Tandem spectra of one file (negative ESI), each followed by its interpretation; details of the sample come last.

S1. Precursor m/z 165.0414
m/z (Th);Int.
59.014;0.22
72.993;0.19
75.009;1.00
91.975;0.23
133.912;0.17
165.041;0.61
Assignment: Composition C5H9O6-; not identified further. Observed at 798 s. CE 53.
Peak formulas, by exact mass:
- m/z 165.041 C5H9O6- (precursor)
- m/z 75.009 C2H3O3-
- m/z 72.993 C2HO3-
- m/z 59.014 C2H3O2-

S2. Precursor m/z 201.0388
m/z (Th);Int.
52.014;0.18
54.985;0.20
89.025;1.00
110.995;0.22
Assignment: Composition C7H6N4NaO2-; not identified further. Another ion of the same compound would help confirm this. Observed at 799 s. CE 53.

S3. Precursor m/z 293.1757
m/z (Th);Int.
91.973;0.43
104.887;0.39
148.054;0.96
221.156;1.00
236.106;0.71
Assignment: Composition C17H25O4-; not identified further. Observed at 1011 s. CE 53.
Peak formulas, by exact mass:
- m/z 236.106 C13H16O4-•
- m/z 221.156 C14H21O2-
- m/z 148.054 C9H8O2-•

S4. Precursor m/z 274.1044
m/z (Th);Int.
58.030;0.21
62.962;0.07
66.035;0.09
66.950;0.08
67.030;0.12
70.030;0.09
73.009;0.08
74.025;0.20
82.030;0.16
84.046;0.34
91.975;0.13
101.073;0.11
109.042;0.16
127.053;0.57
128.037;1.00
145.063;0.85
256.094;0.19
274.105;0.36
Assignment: Composition C10H16N3O6-; not identified further. Class: Carboxylic acids and derivatives. Observed at 778 s. CE 53.
Peak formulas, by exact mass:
- m/z 274.105 C10H16N3O6- (precursor)
- m/z 256.094 C10H14N3O5-
- m/z 145.063 C5H9N2O3-
- m/z 128.037 C5H6NO3-
- m/z 127.053 C5H7N2O2-
- m/z 109.042 C5H5N2O-
- m/z 101.073 C4H9N2O-
- m/z 84.046 C4H6NO-
- m/z 82.030 C4H4NO-
- m/z 74.025 C2H4NO2-
- m/z 70.030 C3H4NO-
- m/z 67.030 C3H3N2-
- m/z 66.035 C4H4N-
- m/z 58.030 C2H4NO-

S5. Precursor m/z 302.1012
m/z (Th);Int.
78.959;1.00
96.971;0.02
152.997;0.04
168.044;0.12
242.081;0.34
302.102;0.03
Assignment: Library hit: Glycero-3-phosphocholine; C8H20NO6P; [M+HCOO]-; C[N+](C)(C)CCOP(=O)([O-])OCC(O)CO. (Lipids and lipid-like molecules > Glycerophospholipids). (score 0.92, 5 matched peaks). Observed at 849 s. CE 53.
Peak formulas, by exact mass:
- m/z 302.102 C9H21NO8P- (precursor)
- m/z 242.081 C7H17NO6P-
- m/z 168.044 C4H11NO4P-
- m/z 152.997 C3H6O5P- glycerophosphate minus water
- m/z 96.971 H2O4P- dihydrogen phosphate
- m/z 78.959 O3P- metaphosphate

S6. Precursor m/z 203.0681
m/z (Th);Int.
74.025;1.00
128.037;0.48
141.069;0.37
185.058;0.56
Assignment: Composition C7H11N2O5-; not identified further. Class: Carboxylic acids and derivatives. Observed at 755 s. CE 53.
Peak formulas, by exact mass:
- m/z 185.058 C7H9N2O4-
- m/z 128.037 C5H6NO3-
- m/z 74.025 C2H4NO2-

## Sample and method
Source: Rattus norvegicus
Instrument: Thermo Q Exactive Orbitrap
Run details: health: control (group housed); material: serum; time: 3 weeks treatment; treatment: vehicle (saline); group: Control; chromatography: HILIC; SeQuant ZIC-HILIC (150 x 2.1mm,5um)
Data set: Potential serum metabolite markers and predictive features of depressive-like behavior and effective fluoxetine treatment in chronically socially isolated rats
